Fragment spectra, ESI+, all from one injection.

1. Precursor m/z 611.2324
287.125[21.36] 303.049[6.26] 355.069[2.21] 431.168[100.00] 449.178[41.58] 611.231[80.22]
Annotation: C27H40NaO14+; most likely C27H40O14 as [M+Na]+. No structure assigned. Confidence 0.99. RT = 314 s.
Assigned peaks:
- 611.231 C27H40NaO14+ (precursor)
- 449.178 C21H30NaO9+ (C6H10O5 lost)
- 431.168 C21H28NaO8+ (C6H12O6 lost)
- 303.049 C13H12NaO7+
- 287.125 C15H20NaO4+

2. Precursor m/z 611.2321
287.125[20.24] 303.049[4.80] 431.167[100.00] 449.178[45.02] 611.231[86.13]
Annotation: C27H40NaO14+; most likely C27H40O14 as [M+Na]+. No structure assigned. Confidence 0.99. RT = 315 s.
Assigned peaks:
- 611.231 C27H40NaO14+ (precursor)
- 449.178 C21H30NaO9+ (C6H10O5 lost)
- 431.167 C21H28NaO8+ (C6H12O6 lost)
- 287.125 C15H20NaO4+

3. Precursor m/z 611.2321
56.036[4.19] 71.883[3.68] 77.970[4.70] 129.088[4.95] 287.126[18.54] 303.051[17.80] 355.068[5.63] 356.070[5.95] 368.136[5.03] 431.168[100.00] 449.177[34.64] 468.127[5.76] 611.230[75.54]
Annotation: C27H40NaO14+; most likely C27H40O14 as [M+Na]+. No structure assigned. Confidence 0.97. RT = 316 s.
Assigned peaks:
- 611.230 C27H40NaO14+ (precursor)
- 449.177 C21H30NaO9+ (C6H10O5 lost)
- 431.168 C21H28NaO8+ (C6H12O6 lost)
- 355.068 C15H15O10+
- 303.051 C15H11O7+
- 287.126 C15H20NaO4+

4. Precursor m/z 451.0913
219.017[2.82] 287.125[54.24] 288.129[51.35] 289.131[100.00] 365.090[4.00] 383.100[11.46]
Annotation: Not annotated. RT = 329 s

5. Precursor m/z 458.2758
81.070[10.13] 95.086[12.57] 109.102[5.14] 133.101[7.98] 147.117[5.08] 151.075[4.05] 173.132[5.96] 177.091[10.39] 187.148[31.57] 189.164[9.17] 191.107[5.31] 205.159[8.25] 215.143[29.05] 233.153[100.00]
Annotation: Formula C23H36O8 ([M+NH4]+), rings plus double bonds: 6. No structure assigned. RT = 331 s.
Assigned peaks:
- 233.153 C15H21O2+
- 215.143 C15H19O+
- 205.159 C14H21O+
- 191.107 C12H15O2+
- 189.164 C14H21+
- 187.148 C14H19+
- 177.091 C11H13O2+
- 173.132 C13H17+
- 151.075 C9H11O2+
- 147.117 C11H15+
- 133.101 C10H13+
- 109.102 C8H13+
- 95.086 C7H11+
- 81.070 C6H9+

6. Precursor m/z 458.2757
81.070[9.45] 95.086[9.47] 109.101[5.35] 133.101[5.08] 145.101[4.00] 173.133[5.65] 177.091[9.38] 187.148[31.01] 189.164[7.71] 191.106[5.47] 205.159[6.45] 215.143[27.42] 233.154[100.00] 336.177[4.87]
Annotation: Ion C23H40NO8+; neutral C23H36O8, RDBE 6; structure open. RT = 332 s.
Assigned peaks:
- 233.154 C15H21O2+
- 215.143 C15H19O+
- 205.159 C14H21O+
- 191.106 C12H15O2+
- 189.164 C14H21+
- 187.148 C14H19+
- 177.091 C11H13O2+
- 173.133 C13H17+
- 133.101 C10H13+
- 109.101 C8H13+
- 95.086 C7H11+
- 81.070 C6H9+

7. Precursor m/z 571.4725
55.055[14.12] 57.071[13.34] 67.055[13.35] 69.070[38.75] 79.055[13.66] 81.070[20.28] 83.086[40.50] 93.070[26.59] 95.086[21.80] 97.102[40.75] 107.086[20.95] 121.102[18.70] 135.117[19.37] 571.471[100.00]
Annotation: Composition C37H63O4+; not identified further. Confidence 0.99. RT = 371 s.
Assigned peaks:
- 571.471 C37H63O4+ (precursor)
- 135.117 C10H15+
- 121.102 C9H13+
- 107.086 C8H11+
- 97.102 C7H13+
- 95.086 C7H11+
- 93.070 C7H9+
- 83.086 C6H11+
- 81.070 C6H9+
- 79.055 C6H7+
- 69.070 C5H9+
- 67.055 C5H7+
- 57.071 C4H9+
- 55.055 C4H7+

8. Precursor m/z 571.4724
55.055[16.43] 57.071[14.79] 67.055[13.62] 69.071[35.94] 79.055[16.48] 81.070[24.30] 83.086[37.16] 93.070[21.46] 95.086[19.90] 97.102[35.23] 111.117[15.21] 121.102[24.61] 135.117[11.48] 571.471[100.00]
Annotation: Composition C37H63O4+; not identified further. Class: Glycerolipids. Confidence 0.99. RT = 371 s.
Assigned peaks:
- 571.471 C37H63O4+ (precursor)
- 135.117 C10H15+
- 121.102 C9H13+
- 111.117 C8H15+
- 97.102 C7H13+
- 95.086 C7H11+
- 93.070 C7H9+
- 83.086 C6H11+
- 81.070 C6H9+
- 79.055 C6H7+
- 69.071 C5H9+
- 67.055 C5H7+
- 57.071 C4H9+
- 55.055 C4H7+

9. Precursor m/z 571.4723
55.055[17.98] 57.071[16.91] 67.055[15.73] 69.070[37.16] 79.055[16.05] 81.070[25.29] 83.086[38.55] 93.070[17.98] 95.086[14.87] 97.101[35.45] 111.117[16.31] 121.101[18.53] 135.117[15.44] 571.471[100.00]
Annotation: Composition C37H63O4+; not identified further. Class: Glycerolipids. Confidence 0.99. RT = 372 s.
Assigned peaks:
- 571.471 C37H63O4+ (precursor)
- 135.117 C10H15+
- 121.101 C9H13+
- 111.117 C8H15+
- 97.101 C7H13+
- 95.086 C7H11+
- 93.070 C7H9+
- 83.086 C6H11+
- 81.070 C6H9+
- 79.055 C6H7+
- 69.070 C5H9+
- 67.055 C5H7+
- 57.071 C4H9+
- 55.055 C4H7+

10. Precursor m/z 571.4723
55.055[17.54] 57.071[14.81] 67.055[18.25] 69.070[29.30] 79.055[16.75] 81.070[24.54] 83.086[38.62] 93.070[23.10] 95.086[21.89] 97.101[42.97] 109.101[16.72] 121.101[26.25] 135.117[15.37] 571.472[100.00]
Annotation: Composition C37H63O4+; not identified further. Class: Glycerolipids. Confidence 0.99. RT = 374 s.
Assigned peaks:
- 571.472 C37H63O4+ (precursor)
- 135.117 C10H15+
- 121.101 C9H13+
- 109.101 C8H13+
- 97.101 C7H13+
- 95.086 C7H11+
- 93.070 C7H9+
- 83.086 C6H11+
- 81.070 C6H9+
- 79.055 C6H7+
- 69.070 C5H9+
- 67.055 C5H7+
- 57.071 C4H9+
- 55.055 C4H7+

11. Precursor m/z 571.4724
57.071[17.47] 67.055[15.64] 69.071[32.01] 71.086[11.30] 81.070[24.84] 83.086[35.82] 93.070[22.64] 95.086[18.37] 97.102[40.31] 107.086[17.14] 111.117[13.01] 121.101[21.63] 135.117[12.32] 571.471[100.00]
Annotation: Composition C37H63O4+; not identified further. Confidence 0.99. RT = 374 s.
Assigned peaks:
- 571.471 C37H63O4+ (precursor)
- 135.117 C10H15+
- 121.101 C9H13+
- 111.117 C8H15+
- 107.086 C8H11+
- 97.102 C7H13+
- 95.086 C7H11+
- 93.070 C7H9+
- 83.086 C6H11+
- 81.070 C6H9+
- 71.086 C5H11+
- 69.071 C5H9+
- 67.055 C5H7+
- 57.071 C4H9+

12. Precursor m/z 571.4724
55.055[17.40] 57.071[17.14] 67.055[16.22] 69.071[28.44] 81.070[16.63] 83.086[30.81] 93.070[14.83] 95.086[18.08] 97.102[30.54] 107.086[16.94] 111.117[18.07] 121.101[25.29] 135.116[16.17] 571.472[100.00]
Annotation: Composition C37H63O4+; not identified further. Confidence 0.99. RT = 375 s.
Assigned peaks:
- 571.472 C37H63O4+ (precursor)
- 135.116 C10H15+
- 121.101 C9H13+
- 111.117 C8H15+
- 107.086 C8H11+
- 97.102 C7H13+
- 95.086 C7H11+
- 93.070 C7H9+
- 83.086 C6H11+
- 81.070 C6H9+
- 69.071 C5H9+
- 67.055 C5H7+
- 57.071 C4H9+
- 55.055 C4H7+

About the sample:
Species: Rumex scutatus
Mass spectrometer: Orbitrap Fusion
Material: stem
Setting: botanical garden, adult live plants
Title: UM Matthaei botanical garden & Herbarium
Tags: Plant peptides
Repository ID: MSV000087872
